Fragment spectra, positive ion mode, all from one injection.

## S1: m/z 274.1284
105.0698	116	C8H9+ (C4H11NO6 lost)
133.0646	190	C9H9O+ (C3H11NO5 lost)
135.0805	87	C9H11O+ (C3H9NO5 lost)
151.0754	174	C9H11O2+ (C3H9NO4 lost)
153.0911	160	C9H13O2+ (C3H7NO4 lost)
161.0597	116	C10H9O2+ (C2H11NO4 lost)
165.0912	523	C10H13O2+ (C2H7NO4 lost)
179.0701	144	C10H11O3+ (C2H9NO3 lost)
193.0859	629	C11H13O3+ (CH7NO3 lost)
211.0966	193	C11H15O4+ (CH5NO2 lost)
225.0759	323	C11H13O5+ (CH7NO lost)
239.0919	321	C12H15O5+ (H2O + NH3 lost)
239.1279	101
257.1021	999	C12H17O6+ (NH3 lost)
ID: The ion is C12H20NO6+. Estimated probability 1.00. Observed at 4.0 min.

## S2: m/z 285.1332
91.0541	84	C7H7+ (C7H14O6 lost)
119.0855	221	C9H11+ (C5H10O6 lost)
147.0804	338	C10H11O+ (C4H10O5 lost)
161.0961	432	C11H13O+ (C3H8O5 lost)
171.0802	83	C12H11O+ (C2H10O5 lost)
179.1064	152	C11H15O2+ (C3H6O4 lost)
189.0909	999	C12H13O2+ (C2H8O4 lost)
207.1016	251	C12H15O3+ (C2H6O3 lost)
217.0860	165	C13H13O3+ (CH8O3 lost)
221.1172	581	C13H17O3+ (CH2O2 + H2O lost)
225.1310	115
235.0965	112	C13H15O4+ (CH6O2 lost)
239.1272	92	C13H19O4+ (CH2O2 lost)
249.1120	150	C14H17O4+ (2 H2O lost)
ID: The ion is C14H21O6+. Estimated probability 1.00. Observed at 4.0 min.

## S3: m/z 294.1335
188.0705	203	C11H10NO2+ (C4H10O3 lost)
189.0779	44
202.0857	60	C12H12NO2+ (C3H8O3 lost)
230.0815	95	C13H12NO3+ (C2H8O2 lost)
234.1118	47	C13H16NO3+ (C2H4O2 lost)
248.1282	49	C14H18NO3+ (CH2O2 lost)
250.1276	51
262.1075	999	C14H16NO4+ (CH4O lost)
276.1238	79	C15H18NO4+ (H2O lost)
276.1601	57
294.1336	361	C15H20NO5+ precursor
ID: Ion C15H20NO5+, likely [M+H]+ of C15H19NO5; structure open. Estimated probability 0.89. Observed at 4.1 min.

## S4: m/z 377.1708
285.1236	61	C16H17N2O3+ (C3H8O3 lost)
313.1168	73
314.1270	139	C17H18N2O4+•
317.1496	594	C17H21N2O4+ (C2H4O2 lost)
345.1447	999	C18H21N2O5+ (CH4O lost)
359.1575	40
377.1704	630	C19H25N2O6+ precursor
ID: Ion C19H25N2O6+, likely [M+H]+ of C19H24N2O6; structure open. Estimated probability 0.97. Observed at 4.1 min.

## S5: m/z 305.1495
217.0984	41
228.1018	25	C14H14NO2+ (C2H7NO2 lost)
232.0970	39	C13H14NO3+ (C3H7NO lost)
241.0973	22	C14H13N2O2+ (C2H8O2 lost)
245.1305	58
259.1428	37
260.1284	120	C15H18NO3+ (CH3NO lost)
261.1598	50	C15H21N2O2+ (CO2 lost)
273.1235	60	C15H17N2O3+ (CH4O lost)
287.1039	22
287.1391	507	C16H19N2O3+ (H2O lost)
305.1499	999	C16H21N2O4+ precursor
ID: Ion C16H21N2O4+, likely [M+H]+ of C16H20N2O4; structure open. Estimated probability 0.77. Observed at 4.1 min.

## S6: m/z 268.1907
79.0544	58	C6H7+ (C9H19NO3 lost)
97.1012	143	C7H13+ (C8H13NO3 lost)
107.0855	999	C8H11+ (C7H15NO3 lost)
125.0961	243	C8H13O+ (C7H13NO2 lost)
268.1909	173	C15H26NO3+ precursor
ID: The ion is C15H26NO3+. Estimated probability 1.00. Observed at 4.1 min.

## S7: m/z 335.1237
79.0545	44	C6H7+
81.0701	50	C6H9+
97.0648	163	C6H9O+
125.0598	640	C7H9O2+
142.0864	999	C7H12NO2+ (C9H7NO4 lost)
176.0344	71	C9H6NO3+ (C7H13NO3 lost)
194.0450	112	C9H8NO4+ (C7H11NO2 lost)
299.1025	48	C16H15N2O4+ (2 H2O lost)
303.1343	76
317.1472	52
ID: Ion formula probably C16H19N2O6+. Estimated probability 0.80. Observed at 4.1 min.

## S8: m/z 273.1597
114.1278	131	C7H16N+ (C9H5NO2 lost)
186.0915	101	C12H12NO+ (C4H9NO lost)
200.1075	105	C13H14NO+ (C3H7NO lost)
200.1434	362	C14H18N+ (C2H3NO2 lost)
226.1082	545
227.0943	232	C14H13NO2+•
227.1183	204	C14H15N2O+ (C2H6O lost)
228.1047	129
228.1385	798	C15H18NO+ (CH3NO lost)
242.1416	152	C15H18N2O+•
243.1496	260	C15H19N2O+ (CH2O lost)
255.1494	453	C16H19N2O+ (H2O lost)
256.1341	188	C16H18NO2+ (NH3 lost)
273.1605	999	C16H21N2O2+ precursor
ID: The ion is C16H21N2O2+. Estimated probability 1.00. Observed at 4.1 min.

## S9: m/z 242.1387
95.0855	54	C7H11+ (C5H9NO4 lost)
121.0647	50	C8H9O+ (C4H11NO3 lost)
122.0965	205	C8H12N+ (C4H8O4 lost)
136.1122	76	C9H14N+ (C3H6O4 lost)
138.0914	160	C8H12NO+ (C4H8O3 lost)
150.0914	277	C9H12NO+ (C3H8O3 lost)
164.1070	137	C10H14NO+ (C2H6O3 lost)
166.0863	251	C9H12NO2+ (C3H8O2 lost)
168.1020	72	C9H14NO2+ (C3H6O2 lost)
182.1176	74	C10H16NO2+ (C2H4O2 lost)
192.1019	183	C11H14NO2+ (CH6O2 lost)
210.1126	254	C11H16NO3+ (CH4O lost)
224.1283	999	C12H18NO3+ (H2O lost)
242.1386	700	C12H20NO4+ precursor
ID: The ion is C12H20NO4+. Estimated probability 1.00. Observed at 4.1 min.

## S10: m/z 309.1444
84.0445	133	C4H6NO+
120.0808	999	C8H10N+ (C7H11NO5 lost)
121.0648	66	C8H9O+ (C7H12N2O4 lost)
130.0499	53	C5H8NO3+ (C10H13NO2 lost)
163.0754	59	C10H11O2+ (C5H10N2O3 lost)
180.1019	582	C10H14NO2+ (C5H7NO3 lost)
186.0913	69	C12H12NO+ (C3H9NO4 lost)
292.1183	71	C15H18NO5+ (NH3 lost)
309.1443	89	C15H21N2O5+ precursor
ID: The ion is C15H21N2O5+. Class: Carboxylic acids and derivatives. Estimated probability 1.00. Observed at 4.1 min.

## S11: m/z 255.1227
107.0856	207	C8H11+ (C5H8O5 lost)
109.0648	177	C7H9O+ (C6H10O4 lost)
131.0855	292	C10H11+ (C3H8O5 lost)
133.1011	140	C10H13+ (C3H6O5 lost)
135.0804	999	C9H11O+ (C4H8O4 lost)
137.0597	582	C8H9O2+ (C5H10O3 lost)
149.0960	340	C10H13O+ (C3H6O4 lost)
163.0755	239	C10H11O2+ (C3H8O3 lost)
176.0945	274
177.0910	817	C11H13O2+ (C2H6O3 lost)
191.1066	205	C12H15O2+ (CH2O2 + H2O lost)
195.1012	322	C11H15O3+ (C2H4O2 lost)
209.1171	407	C12H17O3+ (CH2O2 lost)
237.1121	443	C13H17O4+ (H2O lost)
ID: Ion C13H19O5+, likely [M+H]+ of C13H18O5; structure open. Estimated probability 0.79. Observed at 4.2 min.

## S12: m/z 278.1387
93.0700	43	C7H9+ (C8H11NO4 lost)
107.0491	455	C7H7O+ (C8H13NO3 lost)
133.0648	288	C9H9O+ (C6H11NO3 lost)
135.0804	54	C9H11O+ (C6H9NO3 lost)
136.0757	70	C8H10NO+ (C7H10O3 lost)
145.0650	51	C10H9O+ (C5H11NO3 lost)
147.0804	42	C10H11O+ (C5H9NO3 lost)
152.1072	79	C9H14NO+ (C6H6O3 lost)
211.1120	58
228.1017	85	C14H14NO2+ (CH6O2 lost)
246.1125	999	C14H16NO3+ (CH4O lost)
246.1486	66
278.1404	303	C15H20NO4+ precursor
ID: Ion C15H20NO4+, likely [M+H]+ of C15H19NO4; structure open. Estimated probability 0.71. Observed at 4.2 min.

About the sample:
Source given for the study: environmental samples
Acquired on: Q Exactive
Material: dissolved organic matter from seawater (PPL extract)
Extract: solid phase extraction (PPL), methanol
Method: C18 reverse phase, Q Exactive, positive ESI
Project: Lab ETNP 2017 and 2018
